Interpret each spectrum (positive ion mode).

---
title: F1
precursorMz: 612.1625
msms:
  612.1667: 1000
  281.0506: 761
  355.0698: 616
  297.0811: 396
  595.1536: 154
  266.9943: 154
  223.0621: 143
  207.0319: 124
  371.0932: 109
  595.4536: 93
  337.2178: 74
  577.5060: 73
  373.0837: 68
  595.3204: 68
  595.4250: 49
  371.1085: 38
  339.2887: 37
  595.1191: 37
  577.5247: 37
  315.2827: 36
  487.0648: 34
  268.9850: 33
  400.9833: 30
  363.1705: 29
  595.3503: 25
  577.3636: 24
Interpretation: No confident match or formula. tR 319 s.

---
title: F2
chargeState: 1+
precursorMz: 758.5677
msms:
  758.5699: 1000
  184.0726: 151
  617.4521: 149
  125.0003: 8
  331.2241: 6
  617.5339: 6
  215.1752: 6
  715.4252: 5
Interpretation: Level 3: PC 34:2 | C42H80NO8P | [M+H]+. tR 323 s.
Assigned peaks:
  125.0003 C2H6O4P+
  184.0726 C5H15NO4P+
  617.4521 C34H66O7P+
  758.5699 C42H81NO8P+ (precursor)

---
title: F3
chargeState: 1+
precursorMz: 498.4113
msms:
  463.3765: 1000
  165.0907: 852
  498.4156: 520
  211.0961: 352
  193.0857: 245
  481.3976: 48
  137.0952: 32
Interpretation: Likely formula C29H52O5 ([M+NH4]+, ion C29H56NO5+). (p = 0.98). tR 328 s.
Assigned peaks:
  165.0907 C10H13O2+
  193.0857 C11H13O3+
  211.0961 C11H15O4+
  463.3765 C29H51O4+ (H2O + NH3 lost)
  498.4156 C29H56NO5+ (precursor)

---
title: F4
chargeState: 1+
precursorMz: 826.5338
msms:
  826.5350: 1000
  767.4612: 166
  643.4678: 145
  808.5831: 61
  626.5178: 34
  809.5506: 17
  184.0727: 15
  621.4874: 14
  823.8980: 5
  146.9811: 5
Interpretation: Likely formula C46H78NO8P ([M+Na]+, ion C46H78NNaO8P+). (p = 0.98). tR 333 s.
Assigned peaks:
  767.4612 C43H69NaO8P+ (C3H9N lost)
  826.5350 C46H78NNaO8P+ (precursor)

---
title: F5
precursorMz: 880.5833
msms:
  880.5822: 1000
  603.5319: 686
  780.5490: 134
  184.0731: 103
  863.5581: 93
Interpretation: Not annotated. tR 351 s.

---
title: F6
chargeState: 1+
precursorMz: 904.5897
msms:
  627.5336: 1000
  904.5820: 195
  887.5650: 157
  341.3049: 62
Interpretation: Likely formula C47H83O13P ([M+NH4]+, ion C47H87NO13P+). Class: Glycerophospholipids. (p = 0.99). tR 356 s.
Assigned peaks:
  341.3049 C21H41O3+
  627.5336 C41H71O4+
  887.5650 C47H84O13P+ (NH3 lost)
  904.5820 C47H87NO13P+ (precursor)

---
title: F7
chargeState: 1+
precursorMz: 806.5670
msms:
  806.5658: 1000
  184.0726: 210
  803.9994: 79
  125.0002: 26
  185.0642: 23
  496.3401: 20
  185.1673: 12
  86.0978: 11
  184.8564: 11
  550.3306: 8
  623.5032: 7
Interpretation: Lipid: PC 38:6 (C46H80NO8P, [M+H]+). tR 366 s.
Assigned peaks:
  125.0002 C2H6O4P+
  184.0726 C5H15NO4P+
  806.5658 C46H81NO8P+ (precursor)

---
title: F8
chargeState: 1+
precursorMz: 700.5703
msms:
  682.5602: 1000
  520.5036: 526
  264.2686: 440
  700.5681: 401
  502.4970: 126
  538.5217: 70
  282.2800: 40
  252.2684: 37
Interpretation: Fragments are those of a hexosylceramide. Mass fits HexCer 18:1;O2/16:0, C40H77NO8, as [M+H]+. Double-bond positions are not determined. tR 370 s.
Assigned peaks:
  264.2686 C18H34N+
  502.4970 C34H64NO+
  520.5036 C38H64+•
  538.5217 C34H68NO3+
  682.5602 C40H76NO7+ (H2O lost)
  700.5681 C40H78NO8+ (precursor)

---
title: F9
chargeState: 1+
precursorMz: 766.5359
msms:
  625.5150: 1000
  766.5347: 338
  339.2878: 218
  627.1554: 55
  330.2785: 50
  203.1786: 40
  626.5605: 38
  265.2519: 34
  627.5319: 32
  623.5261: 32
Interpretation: Lipid: PE 38:5 (C43H76NO8P, [M+H]+). Sum composition; the individual chains are not resolved. tR 388 s.
Assigned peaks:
  330.2785 C22H36NO+
  339.2878 C21H39O3+
  766.5347 C43H77NO8P+ (precursor)

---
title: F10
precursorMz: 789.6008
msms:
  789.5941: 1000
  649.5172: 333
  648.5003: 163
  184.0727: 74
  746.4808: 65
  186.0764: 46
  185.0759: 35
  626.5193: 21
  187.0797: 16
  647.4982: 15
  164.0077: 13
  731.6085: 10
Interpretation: No confident match or formula. tR 389 s.

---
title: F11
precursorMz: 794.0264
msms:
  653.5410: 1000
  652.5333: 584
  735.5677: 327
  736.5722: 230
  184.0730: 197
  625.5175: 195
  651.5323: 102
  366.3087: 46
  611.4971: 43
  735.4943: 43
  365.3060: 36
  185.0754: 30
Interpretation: Not annotated. tR 396 s.

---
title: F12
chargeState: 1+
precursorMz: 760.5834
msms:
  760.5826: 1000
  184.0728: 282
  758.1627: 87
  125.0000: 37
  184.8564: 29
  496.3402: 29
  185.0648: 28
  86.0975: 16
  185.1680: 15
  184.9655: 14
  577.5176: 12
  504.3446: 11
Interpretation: Level 3: PC 34:1 | C42H82NO8P | [M+H]+. Sum composition; the individual chains are not resolved. tR 401 s.
Assigned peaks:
  125.0000 C2H6O4P+
  184.0728 C5H15NO4P+
  496.3402 C24H51NO7P+
  504.3446 C26H51NO6P+
  577.5176 C37H69O4+
  760.5826 C42H83NO8P+ (precursor)

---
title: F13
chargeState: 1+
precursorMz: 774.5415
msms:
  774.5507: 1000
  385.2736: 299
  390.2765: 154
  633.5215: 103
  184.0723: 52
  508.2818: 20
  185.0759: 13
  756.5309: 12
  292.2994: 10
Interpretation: Level 4: C45H77NO7P+. tR 401 s.
Assigned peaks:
  184.0723 C9H12O4+•
  390.2765 C20H41NO4P+
  508.2818 C27H43NO6P+
  756.5309 C45H75NO6P+ (H2O lost)
  774.5507 C45H77NO7P+ (precursor)

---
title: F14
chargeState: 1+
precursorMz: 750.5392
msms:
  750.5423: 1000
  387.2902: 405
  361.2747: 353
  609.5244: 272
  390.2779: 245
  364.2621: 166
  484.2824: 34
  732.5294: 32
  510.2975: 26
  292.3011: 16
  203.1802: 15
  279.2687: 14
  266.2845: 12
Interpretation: Likely formula C43H76NO7P ([M+H]+, ion C43H77NO7P+). (p = 0.98). tR 405 s.
Assigned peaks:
  361.2747 C23H37O3+
  387.2902 C25H39O3+
  484.2824 C25H43NO6P+
  510.2975 C27H45NO6P+
  609.5244 C41H69O3+
  732.5294 C43H75NO6P+ (H2O lost)
  750.5423 C43H77NO7P+ (precursor)

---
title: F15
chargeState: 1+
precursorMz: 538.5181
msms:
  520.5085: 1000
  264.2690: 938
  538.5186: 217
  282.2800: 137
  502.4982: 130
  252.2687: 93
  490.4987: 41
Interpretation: [M+H]+ of Cer 18:1;O2/16:0, C34H67NO3 (rule-based lipid annotation). Double-bond positions are not determined. tR 407 s.
Assigned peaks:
  252.2687 C17H34N+
  264.2690 C18H34N+
  282.2800 C18H36NO+
  490.4987 C33H64NO+ (CH4O2 lost)
  502.4982 C34H64NO+ (2 H2O lost)
  520.5085 C34H66NO2+ (H2O lost)
  538.5186 C34H68NO3+ (precursor)

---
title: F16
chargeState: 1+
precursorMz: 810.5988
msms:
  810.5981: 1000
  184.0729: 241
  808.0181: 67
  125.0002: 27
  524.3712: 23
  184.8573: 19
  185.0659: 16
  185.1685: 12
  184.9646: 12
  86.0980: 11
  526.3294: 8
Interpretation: Lipid: PC 38:4 (C46H84NO8P, [M+H]+). Only the total of carbons and double bonds is known. tR 411 s.
Assigned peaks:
  125.0002 C2H6O4P+
  184.0729 C5H15NO4P+
  524.3712 C26H55NO7P+
  810.5981 C46H85NO8P+ (precursor)

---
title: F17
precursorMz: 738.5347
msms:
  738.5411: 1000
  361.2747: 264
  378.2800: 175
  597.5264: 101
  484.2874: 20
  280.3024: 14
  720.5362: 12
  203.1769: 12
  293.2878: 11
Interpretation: No confident match or formula. tR 418 s.

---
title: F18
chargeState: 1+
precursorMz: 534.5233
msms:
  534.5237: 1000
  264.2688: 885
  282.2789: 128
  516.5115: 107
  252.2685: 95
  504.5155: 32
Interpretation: Ion formula C35H68NO2+; adduct and structure open. (p = 1.00). tR 425 s.
Assigned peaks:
  252.2685 C17H34N+
  264.2688 C18H34N+
  282.2789 C18H36NO+
  516.5115 C35H66NO+ (H2O lost)
  534.5237 C35H68NO2+ (precursor)

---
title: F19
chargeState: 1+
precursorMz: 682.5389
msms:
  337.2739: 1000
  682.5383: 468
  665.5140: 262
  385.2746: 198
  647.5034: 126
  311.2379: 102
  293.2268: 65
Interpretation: Fragments are those of a diacylglycerol. Mass fits DG 18:2_22:6, C43H68O5, as [M+NH4]+. Chain lengths come from the fragments; sn-positions and double-bond positions are open. tR 426 s.
Assigned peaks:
  293.2268 C22H29+
  311.2379 C22H31O+
  337.2739 C21H37O3+
  385.2746 C25H37O3+
  647.5034 C43H67O4+ (H2O + NH3 lost)
  665.5140 C43H69O5+ (NH3 lost)
  682.5383 C43H72NO5+ (precursor)

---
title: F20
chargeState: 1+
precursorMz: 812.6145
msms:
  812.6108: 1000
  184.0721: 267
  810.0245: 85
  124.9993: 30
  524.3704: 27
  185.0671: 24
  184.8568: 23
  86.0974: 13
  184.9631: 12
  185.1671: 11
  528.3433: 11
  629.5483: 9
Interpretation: Lipid: PC 38:3 (C46H86NO8P, [M+H]+). Sum composition; the individual chains are not resolved. tR 426 s.
Assigned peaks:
  86.0974 C5H12N+
  124.9993 C2H6O4P+
  184.0721 C9H12O4+•
  524.3704 C26H55NO7P+
  528.3433 C28H51NO6P+
  812.6108 C46H87NO8P+ (precursor)

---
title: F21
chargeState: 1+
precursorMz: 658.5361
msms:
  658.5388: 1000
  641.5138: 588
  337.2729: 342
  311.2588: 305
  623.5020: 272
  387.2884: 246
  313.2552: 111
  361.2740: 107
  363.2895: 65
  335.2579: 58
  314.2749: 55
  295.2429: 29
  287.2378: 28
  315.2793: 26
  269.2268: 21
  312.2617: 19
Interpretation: [M+NH4]+ of DG 38:6, C41H68O5 (rule-based lipid annotation). tR 427 s.
Assigned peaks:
  287.2378 C20H31O+
  295.2429 C22H31+
  311.2588 C19H35O3+
  335.2579 C21H35O3+
  337.2729 C21H37O3+
  361.2740 C23H37O3+
  363.2895 C23H39O3+
  387.2884 C25H39O3+
  623.5020 C41H67O4+ (H2O + NH3 lost)
  641.5138 C41H69O5+ (NH3 lost)
  658.5388 C41H72NO5+ (precursor)

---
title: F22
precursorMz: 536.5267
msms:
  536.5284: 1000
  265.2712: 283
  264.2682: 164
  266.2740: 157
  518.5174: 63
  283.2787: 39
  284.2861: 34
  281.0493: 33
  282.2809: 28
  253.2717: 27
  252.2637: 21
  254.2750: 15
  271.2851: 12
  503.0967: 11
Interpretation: Not annotated. tR 430 s.

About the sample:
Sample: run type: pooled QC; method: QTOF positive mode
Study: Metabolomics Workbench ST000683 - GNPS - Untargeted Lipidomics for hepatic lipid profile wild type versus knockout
Tags: Metabolomics Workbench, ST000683, MS analysis
Accession: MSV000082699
